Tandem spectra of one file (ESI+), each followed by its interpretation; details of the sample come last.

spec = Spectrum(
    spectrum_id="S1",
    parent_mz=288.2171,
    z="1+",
    peakList=[(149.133, 999, "C11H17+"), (109.101, 737, "C8H13+"), (253.180, 582, "C15H25O3+ (H2O + NH3 lost)"), (189.164, 433, "C14H21+ (CH9NO4 lost)"), (217.159, 417, "C15H21O+ (H9NO3 lost)"), (235.169, 365, "C15H23O2+ (2 H2O + NH3 lost)"), (271.191, 285, "C15H27O4+ (NH3 lost)"), (225.185, 271, "C14H25O2+ (CH5NO2 lost)"), (115.075, 216, "C6H11O2+"), (119.086, 197, "C9H11+"), (207.175, 188, "C14H23O+ (CH7NO3 lost)"), (165.164, 166, "C12H21+"), (95.086, 165, "C7H11+"), (125.133, 164, "C9H17+")]
)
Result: C15H30NO4+; most likely C15H26O4 as [M+NH4]+. No structure assigned. Confidence 0.98. RT 454 s.

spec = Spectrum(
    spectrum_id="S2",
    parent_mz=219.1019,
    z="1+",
    peakList=[(159.081, 999, "C11H11O+ (C2H4O2 lost)"), (145.065, 805, "C10H9O+ (C3H6O2 lost)"), (117.070, 318, "C9H9+"), (131.086, 299, "C10H11+ (C3H4O3 lost)"), (187.076, 285, "C12H11O2+ (CH4O lost)"), (141.070, 190, "C11H9+ (C2H6O3 lost)"), (105.034, 175, "C7H5O+"), (91.054, 82, "C7H7+"), (169.065, 73, "C12H9O+ (CH6O2 lost)"), (85.065, 60, "C5H9O+"), (128.062, 58), (115.054, 55, "C9H7+"), (143.086, 47, "C11H11+ (C2H4O3 lost)")]
)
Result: Composition C13H15O3+; not identified further. Confidence 1.00. RT 456 s.

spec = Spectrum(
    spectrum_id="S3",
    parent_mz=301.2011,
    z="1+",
    peakList=[(209.190, 999, "C14H25O+ (C2H4O4 lost)"), (151.148, 867, "C11H19+"), (191.180, 671, "C14H23+"), (237.185, 435, "C15H25O2+ (CH2O2 + H2O lost)"), (143.107, 399, "C8H15O2+"), (111.117, 368, "C8H15+"), (109.101, 359, "C8H13+"), (121.101, 356), (219.174, 344, "C15H23O+ (CH6O4 lost)"), (171.102, 312, "C9H15O3+"), (125.096, 309, "C8H13O+"), (95.086, 266, "C7H11+"), (107.086, 240, "C8H11+"), (113.060, 184, "C6H9O2+")]
)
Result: C16H29O5+; most likely C16H28O5 as [M+H]+. No structure assigned. Confidence 0.87. RT 476 s.

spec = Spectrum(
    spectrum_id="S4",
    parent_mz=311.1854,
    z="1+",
    peakList=[(123.081, 999), (297.170, 715, "C16H25O5+ (CH2 lost)"), (149.133, 625, "C11H17+"), (261.149, 584, "C16H21O3+ (CH6O2 lost)"), (109.101, 577, "C8H13+"), (311.184, 511, "C17H27O5+ precursor"), (121.101, 479), (97.065, 456, "C6H9O+"), (111.044, 453, "C6H7O2+"), (107.086, 408, "C8H11+"), (279.159, 389, "C16H23O4+ (CH4O lost)"), (115.076, 365, "C6H11O2+"), (125.096, 332, "C8H13O+"), (137.096, 318)]
)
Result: Composition C17H27O5+; not identified further. Confidence 0.98. RT 455 s.

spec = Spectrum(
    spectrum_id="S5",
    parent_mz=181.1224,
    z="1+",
    peakList=[(181.122, 999, "C11H17O2+ precursor"), (135.117, 212, "C10H15+ (CH2O2 lost)"), (163.112, 171, "C11H15O+ (H2O lost)"), (123.081, 154), (107.086, 95, "C8H11+ (C3H6O2 lost)"), (121.101, 79), (107.049, 73, "C7H7O+ (C4H10O lost)"), (95.086, 55, "C7H11+ (C4H6O2 lost)"), (145.101, 51, "C11H13+ (2 H2O lost)"), (93.070, 48, "C7H9+ (C4H8O2 lost)"), (139.076, 45, "C8H11O2+ (C3H6 lost)"), (121.065, 42, "C8H9O+ (C3H8O lost)"), (125.060, 28, "C7H9O2+ (C4H8 lost)"), (81.070, 19, "C6H9+")]
)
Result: [M+H]+ of Dihydroactinidiolide (C11H16O2); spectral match. CC1(C)CCCC2(C)OC(=O)C=C12. RT 465 s.

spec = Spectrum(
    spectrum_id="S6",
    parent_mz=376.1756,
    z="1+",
    peakList=[(91.054, 999, "C7H7+"), (147.065, 374, "C6H11O4+"), (107.049, 172, "C7H7O+"), (129.055, 150, "C6H9O3+"), (105.034, 95, "C7H5O+"), (111.044, 84, "C6H7O2+"), (83.049, 81, "C5H7O+"), (85.029, 70, "C4H5O2+"), (81.034, 62, "C5H5O+"), (253.107, 42, "C13H17O5+")]
)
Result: Composition C20H26NO6+; not identified further. Confidence 1.00. RT 450 s.

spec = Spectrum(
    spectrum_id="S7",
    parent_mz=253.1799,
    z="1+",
    peakList=[(235.170, 999, "C15H23O2+ (H2O lost)"), (235.133, 570), (217.123, 390), (175.112, 351, "C12H15O+ (C3H10O2 lost)"), (193.122, 310, "C12H17O2+ (C3H8O lost)"), (123.081, 282), (179.107, 263, "C11H15O2+ (C4H10O lost)"), (107.086, 261, "C8H11+"), (135.081, 197, "C9H11O+"), (133.101, 181), (195.102, 171, "C11H15O3+ (C4H10 lost)"), (177.091, 171), (147.117, 163, "C11H15+"), (221.081, 121)]
)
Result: Composition C15H25O3+; not identified further. Confidence 0.99. RT 462 s.

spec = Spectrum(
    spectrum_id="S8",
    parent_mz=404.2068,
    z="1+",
    peakList=[(91.054, 999, "C7H7+"), (147.065, 317, "C6H11O4+"), (97.065, 184, "C6H9O+"), (107.049, 161, "C7H7O+"), (123.081, 151), (139.075, 149, "C8H11O2+"), (99.081, 140, "C6H11O+"), (115.076, 139, "C6H11O2+"), (109.101, 134, "C8H13+"), (99.044, 127, "C5H7O2+"), (129.055, 124, "C6H9O3+"), (113.060, 121, "C6H9O2+"), (121.101, 119), (111.044, 117, "C6H7O2+")]
)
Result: C22H30NO6+; most likely C22H26O6 as [M+NH4]+. No structure assigned. Confidence 0.93. RT 451 s.

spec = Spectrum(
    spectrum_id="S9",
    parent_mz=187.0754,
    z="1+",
    peakList=[(159.081, 999, "C11H11O+ (CO lost)"), (187.076, 410, "C12H11O2+ precursor"), (145.065, 289, "C10H9O+ (C2H2O lost)"), (141.070, 219, "C11H9+ (CH2O2 lost)"), (131.086, 157, "C10H11+ (C2O2 lost)"), (117.070, 142, "C9H9+ (C3H2O2 lost)"), (128.062, 97), (91.054, 74, "C7H7+ (C5H4O2 lost)"), (169.065, 67, "C12H9O+ (H2O lost)"), (115.054, 46, "C9H7+ (C3H4O2 lost)"), (143.086, 44, "C11H11+ (CO2 lost)")]
)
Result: Composition C12H11O2+; not identified further. Confidence 1.00. RT 457 s.

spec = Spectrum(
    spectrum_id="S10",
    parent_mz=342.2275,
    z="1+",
    peakList=[(139.076, 999, "C8H11O2+"), (307.190, 249, "C18H27O4+ (H2O + NH3 lost)"), (289.180, 226, "C18H25O3+ (2 H2O + NH3 lost)"), (123.081, 195), (261.185, 142, "C17H25O2+ (CH7NO3 lost)"), (97.065, 134, "C6H9O+"), (113.060, 120, "C6H9O2+"), (179.107, 113, "C11H15O2+"), (271.170, 111, "C18H23O2+ (H9NO3 lost)"), (325.202, 92, "C18H29O5+ (NH3 lost)"), (109.101, 87, "C8H13+"), (310.217, 80), (111.081, 77, "C7H11O+"), (243.175, 67, "C17H23O+ (CH9NO4 lost)")]
)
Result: Composition C18H32NO5+; not identified further. Confidence 1.00. RT 469 s.

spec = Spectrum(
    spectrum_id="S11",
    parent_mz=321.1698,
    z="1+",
    peakList=[(321.169, 999, "C18H25O5+ precursor"), (165.091, 564, "C10H13O2+"), (177.091, 469, "C11H13O2+"), (109.065, 347, "C7H9O+"), (123.081, 341), (152.117, 336), (169.086, 297, "C9H13O3+"), (135.081, 193, "C9H11O+"), (134.107, 193), (121.101, 175), (132.102, 165), (277.283, 162), (151.116, 162), (303.159, 160, "C18H23O4+ (H2O lost)")]
)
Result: Composition C18H25O5+; not identified further. Confidence 0.97. RT 475 s.

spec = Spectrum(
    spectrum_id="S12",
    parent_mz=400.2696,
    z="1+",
    peakList=[(123.080, 999), (151.076, 767, "C9H11O2+"), (139.075, 622, "C8H11O2+"), (97.065, 584, "C6H9O+"), (109.065, 514, "C7H9O+"), (105.070, 453, "C8H9+"), (133.101, 451), (93.070, 443, "C7H9+"), (107.086, 435, "C8H11+"), (121.101, 432), (81.070, 429, "C6H9+"), (111.081, 424, "C7H11O+"), (79.054, 406, "C6H7+"), (119.086, 398, "C9H11+")]
)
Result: C21H38NO6+; most likely C21H34O6 as [M+NH4]+. No structure assigned. Confidence 0.96. RT 449 s.

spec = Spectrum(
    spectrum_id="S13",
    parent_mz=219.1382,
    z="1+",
    peakList=[(173.133, 999, "C13H17+ (CH2O2 lost)"), (219.138, 707, "C14H19O2+ precursor"), (159.081, 448, "C11H11O+ (C3H8O lost)"), (131.086, 348, "C10H11+ (C4H8O2 lost)"), (145.101, 325, "C11H13+ (C3H6O2 lost)"), (145.065, 304, "C10H9O+ (C4H10O lost)"), (117.070, 157, "C9H9+"), (191.143, 149, "C13H19O+ (CO lost)"), (187.076, 148), (119.086, 99, "C9H11+"), (159.117, 72, "C12H15+ (C2H4O2 lost)"), (105.034, 66, "C7H5O+"), (141.070, 62, "C11H9+ (C3H10O2 lost)"), (105.070, 58, "C8H9+")]
)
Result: Composition C14H19O2+; not identified further. Confidence 1.00. RT 461 s.

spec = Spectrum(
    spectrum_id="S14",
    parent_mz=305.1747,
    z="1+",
    peakList=[(305.175, 999, "C18H25O4+ precursor"), (111.081, 520, "C7H11O+"), (193.086, 384, "C11H13O3+"), (269.154, 207, "C18H21O2+ (2 H2O lost)"), (165.091, 166, "C10H13O2+"), (287.164, 158, "C18H23O3+ (H2O lost)"), (227.143, 105, "C16H19O+ (C2H6O3 lost)"), (245.154, 87, "C16H21O2+ (C2H4O2 lost)"), (121.101, 86), (139.075, 80, "C8H11O2+"), (93.070, 77, "C7H9+"), (123.081, 66), (95.086, 60, "C7H11+"), (109.065, 59, "C7H9O+")]
)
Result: Composition C18H25O4+; not identified further. Confidence 1.00. RT 449 s.

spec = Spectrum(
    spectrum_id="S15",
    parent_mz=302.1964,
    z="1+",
    peakList=[(97.065, 999, "C6H9O+"), (113.060, 682, "C6H9O2+"), (207.138, 489, "C13H19O2+ (C2H9NO3 lost)"), (161.133, 341, "C12H17+"), (179.143, 204, "C12H19O+"), (133.101, 197), (225.149, 153, "C13H21O3+ (C2H7NO2 lost)"), (189.128, 112, "C13H17O+"), (121.101, 94), (119.086, 62, "C9H11+"), (109.101, 55, "C8H13+"), (165.128, 53, "C11H17O+"), (107.086, 51, "C8H11+"), (149.096, 51, "C10H13O+")]
)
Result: Composition C15H28NO5+; not identified further. Confidence 1.00. RT 456 s.

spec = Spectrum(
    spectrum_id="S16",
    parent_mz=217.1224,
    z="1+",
    peakList=[(189.128, 999, "C13H17O+ (CO lost)"), (171.117, 438, "C13H15+ (CH2O2 lost)"), (217.123, 310, "C14H17O2+ precursor"), (175.112, 271, "C12H15O+ (C2H2O lost)"), (131.086, 202, "C10H11+ (C4H6O2 lost)"), (173.133, 174, "C13H17+ (CO2 lost)"), (133.101, 100), (157.101, 97, "C12H13+ (C2H4O2 lost)"), (155.071, 86), (173.081, 84), (143.086, 83, "C11H11+ (C3H6O2 lost)"), (174.104, 83), (156.094, 81), (159.117, 67, "C12H15+ (C2H2O2 lost)")]
)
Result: Composition C14H17O2+; not identified further. Confidence 1.00. RT 469 s.

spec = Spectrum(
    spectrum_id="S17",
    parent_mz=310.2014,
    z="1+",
    peakList=[(147.117, 999, "C11H15+"), (293.175, 473, "C17H25O4+ (NH3 lost)"), (275.164, 460, "C17H23O3+ (H2O + NH3 lost)"), (155.070, 271, "C8H11O3+"), (127.075, 213, "C7H11O2+"), (233.154, 184, "C15H21O2+ (C2H7NO2 lost)"), (123.081, 167), (201.128, 151, "C14H17O+"), (187.148, 141, "C14H19+"), (215.143, 137, "C15H19O+ (C2H9NO3 lost)"), (257.154, 136, "C17H21O2+ (2 H2O + NH3 lost)"), (121.101, 115), (113.060, 106, "C6H9O2+"), (173.133, 94, "C13H17+")]
)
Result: C17H28NO4+; most likely C17H24O4 as [M+NH4]+. No structure assigned. Confidence 0.99. RT 450 s.
Structure candidates for C17H24O4 [M+NH4]+, most likely first: CC(=O)CC1C(=O)OC2C3=C(C)CCCC3(C)CCC12O, p=8%; CC=C(C)C1CC=C(C)C(O)CC(=O)C=CC(C)C(=O)O1, p=7%; CC1CC2OC(=O)C3(C)CCCC(C)(C23)C12CCC(=O)O2, p=6%; C=CCC1C(=O)OC2OC3(C)CCC4C(C)CCC1C24O3, p=6%; CC1=CC(C)C(C)OC12C(C)C1OC(=O)C2(C)C(=O)C1C, p=5%; not listed, p=68%

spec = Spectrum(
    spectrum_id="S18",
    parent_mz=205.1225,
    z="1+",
    peakList=[(149.060, 999, "C9H9O2+ (C4H8 lost)"), (85.029, 935, "C4H5O2+"), (145.101, 616, "C11H13+ (C2H4O2 lost)"), (205.123, 501, "C13H17O2+ precursor"), (187.112, 246, "C13H15O+ (H2O lost)"), (121.101, 75), (163.112, 69, "C11H15O+ (C2H2O lost)"), (159.117, 64, "C12H15+ (CH2O2 lost)"), (159.081, 63, "C11H11O+ (C2H6O lost)"), (117.070, 54, "C9H9+ (C4H8O2 lost)"), (145.065, 50, "C10H9O+ (C3H8O lost)"), (131.086, 48, "C10H11+ (C3H6O2 lost)"), (107.086, 47, "C8H11+ (C5H6O2 lost)"), (119.086, 46, "C9H11+ (C4H6O2 lost)")]
)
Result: Composition C13H17O2+; not identified further. Confidence 1.00. RT 470 s.

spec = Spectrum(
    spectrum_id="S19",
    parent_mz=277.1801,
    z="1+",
    peakList=[(277.180, 999, "C17H25O3+ precursor"), (161.096, 164, "C11H13O+"), (159.117, 120, "C12H15+"), (259.169, 92, "C17H23O2+ (H2O lost)"), (221.117, 88, "C13H17O3+ (C4H8 lost)"), (123.081, 77), (203.107, 71, "C13H15O2+ (C4H10O lost)"), (217.159, 63, "C15H21O+ (C2H4O2 lost)"), (199.148, 59, "C15H19+ (C2H6O3 lost)"), (119.086, 55, "C9H11+"), (121.101, 47), (171.138, 45, "C10H19O2+"), (97.065, 45, "C6H9O+"), (135.081, 43, "C9H11O+")]
)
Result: Composition C17H25O3+; not identified further. Confidence 1.00. RT 465 s.

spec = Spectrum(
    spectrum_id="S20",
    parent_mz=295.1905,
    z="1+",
    peakList=[(123.081, 999), (183.102, 210, "C10H15O3+"), (121.101, 200), (97.065, 192, "C6H9O+"), (109.065, 182, "C7H9O+"), (99.044, 172, "C5H7O2+"), (235.133, 171, "C14H19O3+ (C3H8O lost)"), (295.189, 171, "C17H27O4+ precursor"), (95.086, 164, "C7H11+"), (139.075, 158, "C8H11O2+"), (119.086, 138, "C9H11+"), (159.117, 136, "C12H15+"), (111.081, 133, "C7H11O+"), (109.101, 123, "C8H13+")]
)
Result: Composition C17H27O4+; not identified further. Confidence 1.00. RT 465 s.

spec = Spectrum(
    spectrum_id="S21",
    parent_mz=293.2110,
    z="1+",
    peakList=[(275.201, 999, "C18H27O2+ (H2O lost)"), (247.206, 186, "C17H27O+ (CH2O2 lost)"), (163.112, 145, "C11H15O+"), (107.086, 142, "C8H11+"), (149.096, 111, "C10H13O+"), (293.211, 104, "C18H29O3+ precursor"), (261.112, 99), (109.101, 92, "C8H13+"), (135.117, 78, "C10H15+"), (123.081, 77), (121.101, 70), (151.112, 68, "C10H15O+"), (257.190, 66, "C18H25O+ (2 H2O lost)"), (147.117, 63, "C11H15+")]
)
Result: Composition C18H29O3+; not identified further. Confidence 1.00. RT 477 s.

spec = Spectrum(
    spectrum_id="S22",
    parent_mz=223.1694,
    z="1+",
    peakList=[(99.044, 999, "C5H7O2+"), (145.101, 461, "C11H13+ (C3H10O2 lost)"), (163.112, 403, "C11H15O+ (C3H8O lost)"), (107.086, 323, "C8H11+"), (163.076, 310), (121.101, 227), (147.117, 225, "C11H15+ (C3H8O2 lost)"), (205.159, 212, "C14H21O+ (H2O lost)"), (163.148, 204, "C12H19+ (C2H4O2 lost)"), (95.049, 200, "C6H7O+"), (187.148, 189, "C14H19+ (2 H2O lost)"), (149.096, 187, "C10H13O+ (C4H10O lost)"), (109.101, 178, "C8H13+"), (123.081, 171)]
)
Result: C14H23O2+; most likely C14H22O2 as [M+H]+. No structure assigned. Confidence 0.79. RT 456 s.

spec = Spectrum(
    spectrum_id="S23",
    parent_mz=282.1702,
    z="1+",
    peakList=[(219.138, 999, "C14H19O2+ (CH5NO2 lost)"), (265.144, 374, "C15H21O4+ (NH3 lost)"), (139.076, 341, "C8H11O2+"), (173.133, 293, "C13H17+"), (111.044, 272, "C6H7O2+"), (247.133, 231, "C15H19O3+ (H2O + NH3 lost)"), (264.161, 228), (137.060, 210, "C8H9O2+"), (180.102, 205, "C10H14NO2+"), (151.076, 192, "C9H11O2+"), (201.032, 184), (123.081, 183), (233.038, 172), (237.149, 168, "C14H21O3+ (CH3NO lost)")]
)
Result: Composition C15H24NO4+; not identified further. Confidence 1.00. RT 460 s.

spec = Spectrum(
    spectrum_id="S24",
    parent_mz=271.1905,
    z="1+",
    peakList=[(99.081, 999, "C6H11O+"), (149.133, 673, "C11H17+"), (109.101, 538, "C8H13+"), (119.086, 373, "C9H11+"), (121.101, 316), (133.101, 311), (115.075, 300, "C6H11O2+"), (107.086, 300, "C8H11+"), (161.133, 296, "C12H17+"), (183.102, 280, "C10H15O3+ (C5H12O lost)"), (235.170, 267, "C15H23O2+ (2 H2O lost)"), (123.081, 256), (97.065, 255, "C6H9O+"), (189.164, 252, "C14H21+ (CH6O4 lost)")]
)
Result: Composition C15H27O4+; not identified further. Confidence 1.00. RT 464 s.

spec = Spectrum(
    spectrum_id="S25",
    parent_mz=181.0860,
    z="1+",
    peakList=[(107.049, 999, "C7H7O+ (C3H6O2 lost)"), (123.080, 530), (135.117, 453), (163.112, 420), (121.065, 335, "C8H9O+ (C2H4O2 lost)"), (107.086, 237, "C8H11+ (C2H2O3 lost)"), (181.087, 234, "C10H13O3+ precursor"), (93.070, 228, "C7H9+ (C3H4O3 lost)"), (139.075, 208, "C8H11O2+ (C2H2O lost)"), (121.101, 206), (79.054, 197, "C6H7+"), (149.060, 152, "C9H9O2+ (CH4O lost)"), (95.086, 139, "C7H11+ (C3H2O3 lost)"), (145.101, 137)]
)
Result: Composition C10H13O3+; not identified further. Confidence 0.99. RT 468 s.

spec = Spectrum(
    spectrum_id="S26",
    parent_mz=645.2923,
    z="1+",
    peakList=[(204.066, 999, "C11H10NO3+"), (164.071, 609, "C9H10NO2+"), (309.124, 456, "C18H17N2O3+"), (182.081, 402, "C9H12NO3+"), (150.092, 285, "C9H12NO+"), (283.144, 270, "C17H19N2O2+"), (269.129, 233, "C16H17N2O2+"), (108.081, 221, "C7H10N+"), (146.060, 162, "C9H8NO+"), (341.150, 126, "C19H21N2O4+"), (196.097, 112, "C10H14NO3+"), (172.040, 108, "C10H6NO2+"), (327.134, 105, "C18H19N2O4+"), (299.139, 103, "C17H19N2O3+")]
)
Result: C35H41N4O8+; most likely C35H40N4O8 as [M+H]+. No structure assigned. Confidence 0.98. RT 470 s.
Structure candidates for C35H40N4O8 [M+H]+, most likely first: CCc1c(Cc2[nH]c3c(c2C)C(=O)C(C(=O)OC)C3c2[nH]c(CC3NC(=O)C(C4CO4)=C3C)c(C)c2CCC(=O)O)[nH]c(C=O)c1C (in silico), p=13%; C=CC1=C(C)C(Cc2[nH]c(C3c4[nH]c(Cc5[nH]c(C=O)c(C)c5CCO)c(C)c4C(=O)C3C(=O)OC)c(CCC(=O)O)c2C)NC1=O, p=9%; not listed, p=78%

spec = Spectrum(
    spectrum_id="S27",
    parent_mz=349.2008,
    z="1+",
    peakList=[(349.200, 999, "C20H29O5+ precursor"), (123.081, 222), (331.190, 169, "C20H27O4+ (H2O lost)"), (151.076, 155, "C9H11O2+"), (109.101, 136, "C8H13+"), (109.065, 135, "C7H9O+"), (119.086, 125, "C9H11+"), (97.065, 121, "C6H9O+"), (93.070, 120, "C7H9+"), (139.076, 119, "C8H11O2+"), (107.085, 116, "C8H11+"), (121.101, 115), (95.086, 108, "C7H11+"), (163.112, 106, "C11H15O+")]
)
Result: C20H29O5+; most likely C20H28O5 as [M+H]+. No structure assigned. Confidence 0.83. RT 451 s.

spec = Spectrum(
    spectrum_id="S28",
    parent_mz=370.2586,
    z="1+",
    peakList=[(139.075, 999, "C8H11O2+"), (93.070, 804, "C7H9+"), (111.081, 686, "C7H11O+"), (81.070, 591, "C6H9+"), (95.086, 590, "C7H11+"), (91.054, 547, "C7H7+"), (131.086, 496, "C10H11+"), (119.086, 469, "C9H11+"), (133.101, 436), (105.070, 430, "C8H9+"), (79.055, 411, "C6H7+"), (299.201, 378, "C20H27O2+ (H9NO3 lost)"), (145.101, 377, "C11H13+"), (117.070, 375, "C9H9+")]
)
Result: C20H36NO5+; most likely C20H32O5 as [M+NH4]+. No structure assigned. Confidence 0.97. RT 477 s.
Structure candidates for C20H32O5 [M+NH4]+, most likely first: CCCCCC=CC=CC1CC(C(O)CC=CCCCC(=O)O)OO1, p=8%; not listed, p=92%

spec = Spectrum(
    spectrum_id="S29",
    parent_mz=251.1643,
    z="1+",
    peakList=[(251.164, 999, "C15H23O3+ precursor"), (123.081, 600), (109.065, 417, "C7H9O+"), (233.154, 290, "C15H21O2+ (H2O lost)"), (191.107, 196, "C12H15O2+ (C3H8O lost)"), (187.148, 175, "C14H19+ (CH2O2 + H2O lost)"), (147.117, 174, "C11H15+"), (191.143, 171, "C13H19O+ (C2H4O2 lost)"), (173.133, 166, "C13H17+ (C2H6O3 lost)"), (205.159, 164, "C14H21O+ (CH2O2 lost)"), (121.101, 162), (145.101, 156, "C11H13+"), (119.086, 146, "C9H11+"), (177.091, 135, "C11H13O2+ (C4H10O lost)")]
)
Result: Composition C15H23O3+; not identified further. Confidence 1.00. RT 473 s.

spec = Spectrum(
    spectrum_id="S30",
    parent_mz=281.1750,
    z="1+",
    peakList=[(123.081, 999), (281.174, 915, "C16H25O4+ precursor"), (231.138, 873, "C15H19O2+ (CH6O2 lost)"), (249.149, 729, "C15H21O3+ (CH4O lost)"), (121.101, 533), (109.101, 450, "C8H13+"), (189.128, 406, "C13H17O+ (C3H8O3 lost)"), (107.086, 368, "C8H11+"), (263.164, 357, "C16H23O3+ (H2O lost)"), (93.070, 350, "C7H9+"), (95.086, 335, "C7H11+"), (119.086, 324, "C9H11+"), (135.080, 324, "C9H11O+"), (97.065, 323, "C6H9O+")]
)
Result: Composition C16H25O4+; not identified further. Confidence 1.00. RT 453 s.

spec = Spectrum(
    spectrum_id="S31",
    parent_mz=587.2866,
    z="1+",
    peakList=[(269.129, 999, "C16H17N2O2+"), (196.097, 126, "C10H14NO3+"), (164.071, 118, "C9H10NO2+"), (241.134, 70, "C15H17N2O+")]
)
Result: Composition C33H39N4O6+; not identified further. Class: Tetrapyrroles and derivatives. Confidence 0.99. RT 473 s.

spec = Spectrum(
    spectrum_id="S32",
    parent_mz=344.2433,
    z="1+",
    peakList=[(123.081, 999), (109.101, 909, "C8H13+"), (309.206, 636, "C18H29O4+ (H2O + NH3 lost)"), (97.065, 570, "C6H9O+"), (137.096, 535), (141.091, 478, "C8H13O2+"), (269.175, 433, "C15H25O4+ (C3H9NO lost)"), (155.107, 429, "C9H15O2+"), (113.060, 408, "C6H9O2+"), (195.102, 341), (115.075, 338, "C6H11O2+"), (251.164, 338, "C15H23O3+ (C3H11NO2 lost)"), (121.101, 327), (291.195, 327, "C18H27O3+ (2 H2O + NH3 lost)")]
)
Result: Composition C18H34NO5+; not identified further. Confidence 0.99. RT 450 s.

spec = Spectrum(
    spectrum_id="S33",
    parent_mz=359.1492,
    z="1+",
    peakList=[(91.054, 999, "C7H7+"), (99.081, 247, "C6H11O+"), (359.146, 203, "C20H23O6+ precursor"), (123.080, 202), (97.065, 167, "C6H9O+"), (109.065, 128, "C7H9O+"), (121.101, 127), (95.086, 125, "C7H11+"), (113.060, 120, "C6H9O2+"), (109.101, 118, "C8H13+"), (107.086, 112, "C8H11+"), (105.034, 100, "C7H5O+"), (101.060, 94, "C5H9O2+"), (133.101, 94)]
)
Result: Composition C20H23O6+; not identified further. Confidence 0.99. RT 452 s.
Structure candidates for C20H22O6 [M+H]+, most likely first: OCC(O)C1OC(c2ccccc2)OC2COC(c3ccccc3)OC21, p=19%; OC1C(OCc2ccccc2)OC2COC(c3ccccc3)OC2C1O, p=12%; OC1COC(c2ccccc2)OCC2OC(c3ccccc3)OC2C1O, p=7%; OCC1OC(c2ccccc2)OC2C(CO)OC(c3ccccc3)OC12, p=6%; not listed, p=56%

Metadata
Sample origin: Pseudo-nitzschia cuspidata
Acquired on: Q Exactive
Method: Q Exactive
Treatment: jasmonic acid
Project: 220420 PcuspJA EnvMetabOrbi
MassIVE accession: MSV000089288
